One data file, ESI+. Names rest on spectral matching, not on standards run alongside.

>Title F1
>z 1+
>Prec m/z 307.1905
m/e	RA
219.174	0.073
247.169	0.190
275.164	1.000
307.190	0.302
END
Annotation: Composition C18H27O4+; not identified further. RT = 10.1 min.
Fragment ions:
  219.174 = C15H23O+ (C3H4O3 lost)
  247.169 = C16H23O2+ (C2H4O2 lost)
  275.164 = C17H23O3+ (CH4O lost)
  307.190 = C18H27O4+ precursor

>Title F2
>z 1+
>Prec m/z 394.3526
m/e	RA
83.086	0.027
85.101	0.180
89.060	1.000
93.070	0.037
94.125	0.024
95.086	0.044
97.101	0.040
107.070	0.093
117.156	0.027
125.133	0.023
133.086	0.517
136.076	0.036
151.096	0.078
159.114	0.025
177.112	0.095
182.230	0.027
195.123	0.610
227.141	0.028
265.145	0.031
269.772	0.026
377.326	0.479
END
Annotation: C21H48NO5+; most likely C21H44O5 as [M+NH4]+. No structure assigned. RT = 11.2 min.
Fragment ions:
  85.101 = C6H13+
  95.086 = C7H11+
  97.101 = C7H13+
  107.070 = C4H11O3+
  151.096 = C6H15O4+
  195.123 = C8H19O5+
  377.326 = C21H45O5+ (NH3 lost)
Candidates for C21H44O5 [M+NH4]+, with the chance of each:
  0.13 2-[2-[2-(2-tridecoxyethoxy)ethoxy]ethoxy]ethanol, CCCCCCCCCCCCCOCCOCCOCCOCCO
  0.06 2-[2-[2-(2-tridecan-7-yloxyethoxy)ethoxy]ethoxy]ethanol, CCCCCCC(CCCCCC)OCCOCCOCCOCCO
  0.04 CCCCCCCCCCCC(C)OCCOCCOCCOCCO (in silico)
  0.77 something else

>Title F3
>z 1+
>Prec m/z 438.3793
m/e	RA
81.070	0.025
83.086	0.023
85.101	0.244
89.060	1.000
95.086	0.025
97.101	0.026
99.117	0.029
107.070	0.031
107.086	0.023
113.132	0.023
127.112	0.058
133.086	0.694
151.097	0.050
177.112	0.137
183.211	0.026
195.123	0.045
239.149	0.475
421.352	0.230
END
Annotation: C23H52NO6+; most likely C23H48O6 as [M+NH4]+. No structure assigned. RT = 11.0 min.
Fragment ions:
  85.101 = C6H13+
  127.112 = C8H15O+
  151.097 = C6H15O4+
  195.123 = C8H19O5+
  239.149 = C10H23O6+
  421.352 = C23H49O6+ (NH3 lost)
Candidates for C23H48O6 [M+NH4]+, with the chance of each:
  0.30 2-[2-[2-[2-(2-tridecoxyethoxy)ethoxy]ethoxy]ethoxy]ethanol, CCCCCCCCCCCCCOCCOCCOCCOCCOCCO
  0.70 something else

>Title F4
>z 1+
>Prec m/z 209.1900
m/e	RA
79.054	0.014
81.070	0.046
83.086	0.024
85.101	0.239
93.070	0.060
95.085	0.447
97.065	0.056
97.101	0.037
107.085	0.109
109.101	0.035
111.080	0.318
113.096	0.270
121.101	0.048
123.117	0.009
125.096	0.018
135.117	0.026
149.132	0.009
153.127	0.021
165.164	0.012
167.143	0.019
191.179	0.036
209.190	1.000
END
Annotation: Composition C14H25O+; not identified further. RT = 10.7 min.
Fragment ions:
  81.070 = C6H9+
  83.086 = C6H11+
  85.101 = C6H13+
  93.070 = C7H9+
  95.085 = C7H11+
  97.065 = C6H9O+
  97.101 = C7H13+
  107.085 = C8H11+
  109.101 = C8H13+
  111.080 = C7H11O+ (C7H14 lost)
  113.096 = C7H13O+ (C7H12 lost)
  121.101 = C9H13+ (C5H12O lost)
  125.096 = C8H13O+ (C6H12 lost)
  135.117 = C10H15+ (C4H10O lost)
  153.127 = C10H17O+ (C4H8 lost)
  167.143 = C11H19O+ (C3H6 lost)
  191.179 = C14H23+ (H2O lost)
  209.190 = C14H25O+ precursor

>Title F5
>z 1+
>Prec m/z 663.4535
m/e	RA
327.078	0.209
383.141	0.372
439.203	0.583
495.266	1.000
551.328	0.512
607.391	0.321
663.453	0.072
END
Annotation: Putatively Tris(2,4-di-tert-butylphenyl)phosphate (C42H63O4P, [M+H]+): c1cc(C(C)(C)C)cc(C(C)(C)C)c1OP(=O)(Oc1ccc(C(C)(C)C)cc1C(C)(C)C)Oc1ccc(C(C)(C)C)cc1C(C)(C)C. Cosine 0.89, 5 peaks. RT = 11.1 min.
Fragment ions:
  383.141 = C22H24O4P+
  439.203 = C26H32O4P+
  495.266 = C30H40O4P+
  551.328 = C34H48O4P+
  607.391 = C38H56O4P+ (C4H8 lost)
  663.453 = C42H64O4P+ precursor

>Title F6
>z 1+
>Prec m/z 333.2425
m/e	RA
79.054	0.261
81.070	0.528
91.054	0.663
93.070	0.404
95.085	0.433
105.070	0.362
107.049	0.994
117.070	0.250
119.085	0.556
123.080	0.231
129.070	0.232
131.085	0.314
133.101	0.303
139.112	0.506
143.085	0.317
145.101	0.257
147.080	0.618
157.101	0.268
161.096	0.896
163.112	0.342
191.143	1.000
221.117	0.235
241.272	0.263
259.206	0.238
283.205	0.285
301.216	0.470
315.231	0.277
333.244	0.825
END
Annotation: Composition C21H33O3+; not identified further. RT = 10.6 min.
Fragment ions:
  79.054 = C6H7+
  81.070 = C6H9+
  91.054 = C7H7+
  93.070 = C7H9+
  95.085 = C7H11+
  105.070 = C8H9+
  107.049 = C7H7O+
  117.070 = C9H9+
  119.085 = C9H11+
  123.080 = C8H11O+
  129.070 = C10H9+
  131.085 = C10H11+
  133.101 = C10H13+
  139.112 = C9H15O+
  143.085 = C11H11+
  145.101 = C11H13+
  147.080 = C10H11O+
  157.101 = C12H13+
  161.096 = C11H13O+
  163.112 = C11H15O+
  191.143 = C13H19O+
  221.117 = C13H17O3+
  259.206 = C18H27O+ (C3H6O2 lost)
  283.205 = C20H27O+ (CH6O2 lost)
  301.216 = C20H29O2+ (CH4O lost)
  333.244 = C21H33O3+ precursor

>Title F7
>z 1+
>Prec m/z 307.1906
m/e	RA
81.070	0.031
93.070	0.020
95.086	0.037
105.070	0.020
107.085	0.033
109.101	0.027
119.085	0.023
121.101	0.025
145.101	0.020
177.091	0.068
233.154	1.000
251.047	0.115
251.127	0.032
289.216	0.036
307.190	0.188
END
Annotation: Composition C18H27O4+; not identified further. RT = 10.2 min.
Fragment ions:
  177.091 = C11H13O2+
  233.154 = C15H21O2+ (C3H6O2 lost)
  307.190 = C18H27O4+ precursor

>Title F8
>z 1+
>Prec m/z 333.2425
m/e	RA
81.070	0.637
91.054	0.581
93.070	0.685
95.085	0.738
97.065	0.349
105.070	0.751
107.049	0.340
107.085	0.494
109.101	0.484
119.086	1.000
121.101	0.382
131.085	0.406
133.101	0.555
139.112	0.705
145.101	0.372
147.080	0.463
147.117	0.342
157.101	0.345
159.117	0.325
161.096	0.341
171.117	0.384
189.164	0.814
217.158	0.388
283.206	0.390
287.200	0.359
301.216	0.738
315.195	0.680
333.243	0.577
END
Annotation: Composition C21H33O3+; not identified further. RT = 10.2 min.
Fragment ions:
  81.070 = C6H9+
  91.054 = C7H7+
  93.070 = C7H9+
  95.085 = C7H11+
  97.065 = C6H9O+
  105.070 = C8H9+
  107.049 = C7H7O+
  107.085 = C8H11+
  109.101 = C8H13+
  119.086 = C9H11+
  121.101 = C9H13+
  131.085 = C10H11+
  133.101 = C10H13+
  139.112 = C9H15O+
  145.101 = C11H13+
  147.080 = C10H11O+
  147.117 = C11H15+
  157.101 = C12H13+
  159.117 = C12H15+
  161.096 = C11H13O+
  171.117 = C13H15+
  189.164 = C14H21+
  217.158 = C15H21O+
  283.206 = C20H27O+ (CH6O2 lost)
  287.200 = C19H27O2+ (C2H6O lost)
  301.216 = C20H29O2+ (CH4O lost)
  333.243 = C21H33O3+ precursor

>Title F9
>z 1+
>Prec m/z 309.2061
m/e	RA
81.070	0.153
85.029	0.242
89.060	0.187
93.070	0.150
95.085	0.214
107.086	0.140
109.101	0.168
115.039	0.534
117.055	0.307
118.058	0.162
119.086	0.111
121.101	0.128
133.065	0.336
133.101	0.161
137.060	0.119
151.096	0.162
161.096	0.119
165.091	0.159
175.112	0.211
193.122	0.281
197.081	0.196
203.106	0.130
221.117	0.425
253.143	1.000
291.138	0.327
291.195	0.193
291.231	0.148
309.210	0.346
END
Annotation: Composition C18H29O4+; not identified further. RT = 10.3 min.
Fragment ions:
  81.070 = C6H9+
  85.029 = C4H5O2+
  93.070 = C7H9+
  95.085 = C7H11+
  107.086 = C8H11+
  109.101 = C8H13+
  115.039 = C5H7O3+
  117.055 = C5H9O3+
  119.086 = C9H11+
  121.101 = C9H13+
  133.065 = C9H9O+
  133.101 = C10H13+
  137.060 = C8H9O2+
  151.096 = C6H15O4+
  161.096 = C11H13O+
  165.091 = C10H13O2+
  175.112 = C12H15O+
  193.122 = C12H17O2+
  197.081 = C10H13O4+
  221.117 = C13H17O3+ (C5H12O lost)
  253.143 = C14H21O4+ (C4H8 lost)
  291.195 = C18H27O3+ (H2O lost)

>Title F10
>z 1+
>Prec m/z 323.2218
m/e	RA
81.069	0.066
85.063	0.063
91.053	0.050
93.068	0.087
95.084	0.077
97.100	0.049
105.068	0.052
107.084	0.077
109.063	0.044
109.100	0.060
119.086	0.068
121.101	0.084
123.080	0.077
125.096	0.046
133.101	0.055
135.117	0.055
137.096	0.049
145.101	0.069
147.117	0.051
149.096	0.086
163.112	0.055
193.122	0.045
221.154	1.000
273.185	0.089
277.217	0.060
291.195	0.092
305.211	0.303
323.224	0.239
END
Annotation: Composition C19H31O4+; not identified further. RT = 10.3 min.
Fragment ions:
  119.086 = C9H11+
  121.101 = C9H13+
  123.080 = C8H11O+
  125.096 = C8H13O+
  133.101 = C10H13+
  135.117 = C10H15+
  137.096 = C9H13O+
  145.101 = C11H13+
  147.117 = C11H15+
  149.096 = C10H13O+
  163.112 = C11H15O+
  193.122 = C12H17O2+
  221.154 = C14H21O2+
  273.185 = C18H25O2+ (CH6O2 lost)
  277.217 = C18H29O2+ (CH2O2 lost)
  291.195 = C18H27O3+ (CH4O lost)
  305.211 = C19H29O3+ (H2O lost)
  323.224 = C19H31O4+ precursor

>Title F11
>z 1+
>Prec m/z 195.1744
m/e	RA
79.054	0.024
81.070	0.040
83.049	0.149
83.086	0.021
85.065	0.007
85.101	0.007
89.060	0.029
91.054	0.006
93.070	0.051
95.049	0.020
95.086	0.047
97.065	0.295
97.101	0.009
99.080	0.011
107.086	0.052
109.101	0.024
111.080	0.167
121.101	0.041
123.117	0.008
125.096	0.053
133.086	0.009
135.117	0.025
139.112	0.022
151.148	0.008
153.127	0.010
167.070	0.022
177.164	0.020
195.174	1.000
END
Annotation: Composition C13H23O+; not identified further. RT = 10.4 min.
Fragment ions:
  79.054 = C6H7+
  81.070 = C6H9+
  83.049 = C5H7O+
  83.086 = C6H11+
  93.070 = C7H9+
  95.049 = C6H7O+
  95.086 = C7H11+
  97.065 = C6H9O+ (C7H14 lost)
  107.086 = C8H11+ (C5H12O lost)
  109.101 = C8H13+ (C5H10O lost)
  111.080 = C7H11O+ (C6H12 lost)
  121.101 = C9H13+ (C4H10O lost)
  125.096 = C8H13O+ (C5H10 lost)
  135.117 = C10H15+ (C3H8O lost)
  139.112 = C9H15O+ (C4H8 lost)
  177.164 = C13H21+ (H2O lost)
  195.174 = C13H23O+ precursor

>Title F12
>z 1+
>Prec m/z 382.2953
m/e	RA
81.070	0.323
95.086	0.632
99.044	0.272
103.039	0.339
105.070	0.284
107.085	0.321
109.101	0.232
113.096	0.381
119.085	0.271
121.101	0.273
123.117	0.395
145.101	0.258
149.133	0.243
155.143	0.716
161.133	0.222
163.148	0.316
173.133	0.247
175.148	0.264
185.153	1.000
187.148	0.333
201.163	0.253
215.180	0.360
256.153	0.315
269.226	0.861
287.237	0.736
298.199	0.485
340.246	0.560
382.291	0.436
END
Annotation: C22H40NO4+; most likely C22H36O4 as [M+NH4]+. No structure assigned. RT = 10.6 min.
Fragment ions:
  81.070 = C6H9+
  95.086 = C7H11+
  99.044 = C5H7O2+
  103.039 = C4H7O3+
  105.070 = C8H9+
  107.085 = C8H11+
  109.101 = C8H13+
  113.096 = C7H13O+
  119.085 = C9H11+
  121.101 = C9H13+
  123.117 = C9H15+
  145.101 = C11H13+
  149.133 = C11H17+
  155.143 = C10H19O+
  161.133 = C12H17+
  163.148 = C12H19+
  173.133 = C13H17+
  175.148 = C13H19+
  185.153 = C11H21O2+
  187.148 = C14H19+
  201.163 = C15H21+
  269.226 = C20H29+
  287.237 = C20H31O+ (C2H9NO3 lost)
  382.291 = C22H40NO4+ precursor

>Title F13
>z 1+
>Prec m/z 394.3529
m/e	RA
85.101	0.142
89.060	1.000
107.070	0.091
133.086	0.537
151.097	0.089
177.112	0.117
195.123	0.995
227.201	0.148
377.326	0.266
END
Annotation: C21H48NO5+; most likely C21H44O5 as [M+NH4]+. No structure assigned. Likely class: Organooxygen compounds. RT = 11.1 min.
Fragment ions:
  85.101 = C6H13+
  107.070 = C4H11O3+
  151.097 = C6H15O4+
  195.123 = C8H19O5+
  377.326 = C21H45O5+ (NH3 lost)
Candidates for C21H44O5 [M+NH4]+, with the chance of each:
  0.13 2-[2-[2-(2-tridecoxyethoxy)ethoxy]ethoxy]ethanol, CCCCCCCCCCCCCOCCOCCOCCOCCO
  0.06 2-[2-[2-(2-tridecan-7-yloxyethoxy)ethoxy]ethoxy]ethanol, CCCCCCC(CCCCCC)OCCOCCOCCOCCO
  0.04 CCCCCCCCCCCC(C)OCCOCCOCCOCCO (in silico)
  0.77 something else

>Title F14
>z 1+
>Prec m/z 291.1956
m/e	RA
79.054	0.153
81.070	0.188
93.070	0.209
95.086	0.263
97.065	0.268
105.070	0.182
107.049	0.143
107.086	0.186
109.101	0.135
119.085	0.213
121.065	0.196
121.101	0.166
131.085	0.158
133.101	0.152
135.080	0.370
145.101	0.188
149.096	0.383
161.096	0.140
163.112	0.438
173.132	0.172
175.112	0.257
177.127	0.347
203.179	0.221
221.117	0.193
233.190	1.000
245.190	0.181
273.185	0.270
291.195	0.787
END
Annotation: Composition C18H27O3+; not identified further. RT = 10.0 min.
Fragment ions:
  79.054 = C6H7+
  81.070 = C6H9+
  93.070 = C7H9+
  95.086 = C7H11+
  97.065 = C6H9O+
  105.070 = C8H9+
  107.049 = C7H7O+
  107.086 = C8H11+
  109.101 = C8H13+
  119.085 = C9H11+
  121.065 = C8H9O+
  121.101 = C9H13+
  131.085 = C10H11+
  133.101 = C10H13+
  135.080 = C9H11O+
  145.101 = C11H13+
  149.096 = C10H13O+
  161.096 = C11H13O+
  163.112 = C11H15O+
  173.132 = C13H17+
  175.112 = C12H15O+
  177.127 = C12H17O+
  203.179 = C15H23+ (C3H4O3 lost)
  221.117 = C13H17O3+ (C5H10 lost)
  233.190 = C16H25O+ (C2H2O2 lost)
  245.190 = C17H25O+ (CH2O2 lost)
  273.185 = C18H25O2+ (H2O lost)
  291.195 = C18H27O3+ precursor

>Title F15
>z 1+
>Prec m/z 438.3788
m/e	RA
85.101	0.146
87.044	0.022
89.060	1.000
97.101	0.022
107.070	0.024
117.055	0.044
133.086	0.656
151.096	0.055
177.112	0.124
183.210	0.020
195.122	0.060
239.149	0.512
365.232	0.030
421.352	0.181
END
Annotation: C23H52NO6+; most likely C23H48O6 as [M+NH4]+. No structure assigned. RT = 11.1 min.
Fragment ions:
  85.101 = C6H13+
  117.055 = C5H9O3+
  151.096 = C6H15O4+
  195.122 = C8H19O5+
  239.149 = C10H23O6+
  421.352 = C23H49O6+ (NH3 lost)
Candidates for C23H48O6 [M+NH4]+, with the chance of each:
  0.30 2-[2-[2-[2-(2-tridecoxyethoxy)ethoxy]ethoxy]ethoxy]ethanol, CCCCCCCCCCCCCOCCOCCOCCOCCOCCO
  0.70 something else

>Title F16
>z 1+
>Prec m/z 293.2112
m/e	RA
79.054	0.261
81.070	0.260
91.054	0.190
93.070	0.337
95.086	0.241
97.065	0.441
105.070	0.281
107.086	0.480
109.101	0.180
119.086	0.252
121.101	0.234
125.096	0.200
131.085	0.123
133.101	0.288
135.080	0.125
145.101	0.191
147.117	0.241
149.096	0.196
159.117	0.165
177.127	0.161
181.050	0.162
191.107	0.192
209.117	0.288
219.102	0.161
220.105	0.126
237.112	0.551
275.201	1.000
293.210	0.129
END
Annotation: Composition C18H29O3+; not identified further. RT = 10.3 min.
Fragment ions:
  79.054 = C6H7+
  81.070 = C6H9+
  91.054 = C7H7+
  93.070 = C7H9+
  95.086 = C7H11+
  97.065 = C6H9O+
  105.070 = C8H9+
  107.086 = C8H11+
  109.101 = C8H13+
  119.086 = C9H11+
  121.101 = C9H13+
  125.096 = C8H13O+
  131.085 = C10H11+
  133.101 = C10H13+
  135.080 = C9H11O+
  145.101 = C11H13+
  147.117 = C11H15+
  149.096 = C10H13O+
  159.117 = C12H15+
  177.127 = C12H17O+
  191.107 = C12H15O2+
  209.117 = C12H17O3+ (C6H12 lost)
  275.201 = C18H27O2+ (H2O lost)
  293.210 = C18H29O3+ precursor

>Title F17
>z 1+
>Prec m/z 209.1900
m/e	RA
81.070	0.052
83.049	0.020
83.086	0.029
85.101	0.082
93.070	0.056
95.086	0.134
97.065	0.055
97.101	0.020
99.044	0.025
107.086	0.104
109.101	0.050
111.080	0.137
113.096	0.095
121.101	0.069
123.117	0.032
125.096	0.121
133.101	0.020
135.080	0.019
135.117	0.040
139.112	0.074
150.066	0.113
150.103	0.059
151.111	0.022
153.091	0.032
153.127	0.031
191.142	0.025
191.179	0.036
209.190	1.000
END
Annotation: Composition C14H25O+; not identified further. RT = 10.8 min.
Fragment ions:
  81.070 = C6H9+
  83.049 = C5H7O+
  83.086 = C6H11+
  85.101 = C6H13+
  93.070 = C7H9+
  95.086 = C7H11+
  97.065 = C6H9O+
  97.101 = C7H13+
  107.086 = C8H11+
  109.101 = C8H13+
  111.080 = C7H11O+ (C7H14 lost)
  113.096 = C7H13O+ (C7H12 lost)
  121.101 = C9H13+ (C5H12O lost)
  123.117 = C9H15+ (C5H10O lost)
  125.096 = C8H13O+ (C6H12 lost)
  135.117 = C10H15+ (C4H10O lost)
  139.112 = C9H15O+ (C5H10 lost)
  151.111 = C10H15O+ (C4H10 lost)
  153.127 = C10H17O+ (C4H8 lost)
  191.179 = C14H23+ (H2O lost)
  209.190 = C14H25O+ precursor

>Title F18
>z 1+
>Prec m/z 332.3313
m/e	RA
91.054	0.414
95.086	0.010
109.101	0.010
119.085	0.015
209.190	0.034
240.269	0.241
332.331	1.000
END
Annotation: Composition C23H42N+; not identified further. Likely class: Benzene and substituted derivatives. RT = 10.6 min.
Fragment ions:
  91.054 = C7H7+
  240.269 = C16H34N+ (C7H8 lost)
  332.331 = C23H42N+ precursor

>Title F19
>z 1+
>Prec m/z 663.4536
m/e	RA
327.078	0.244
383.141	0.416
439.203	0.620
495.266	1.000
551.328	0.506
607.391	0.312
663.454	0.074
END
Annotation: Tris(2,4-di-tert-butylphenyl)phosphate, C42H63O4P, [M+H]+, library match (level 2). SMILES CC(C)(C)c1ccc(OP(=O)(Oc2ccc(C(C)(C)C)cc2C(C)(C)C)Oc2ccc(C(C)(C)C)cc2C(C)(C)C)c(C(C)(C)C)c1. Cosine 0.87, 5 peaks. RT = 11.2 min.
Fragment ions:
  383.141 = C22H24O4P+
  439.203 = C26H32O4P+
  495.266 = C30H40O4P+
  551.328 = C34H48O4P+
  607.391 = C38H56O4P+ (C4H8 lost)
  663.454 = C42H64O4P+ precursor

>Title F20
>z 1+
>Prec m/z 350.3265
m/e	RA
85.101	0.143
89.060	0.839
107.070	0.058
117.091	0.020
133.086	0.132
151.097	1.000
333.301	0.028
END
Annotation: C19H44NO4+; most likely C19H40O4 as [M+NH4]+. No structure assigned. RT = 11.1 min.
Fragment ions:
  85.101 = C6H13+
  107.070 = C4H11O3+
  151.097 = C6H15O4+
Candidates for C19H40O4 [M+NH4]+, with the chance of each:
  0.50 2-[2-(2-tridecoxyethoxy)ethoxy]ethanol, CCCCCCCCCCCCCOCCOCCOCCO
  0.09 2-[2-(2-tridecan-2-yloxyethoxy)ethoxy]ethanol, CCCCCCCCCCCC(C)OCCOCCOCCO
  0.41 something else

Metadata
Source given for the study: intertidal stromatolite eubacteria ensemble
Acquired on: Q Exactive
Material: pool water (dissolved organic matter)
Setting: stromatolite barrage pool
Method: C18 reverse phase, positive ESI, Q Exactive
Site: S1
Project: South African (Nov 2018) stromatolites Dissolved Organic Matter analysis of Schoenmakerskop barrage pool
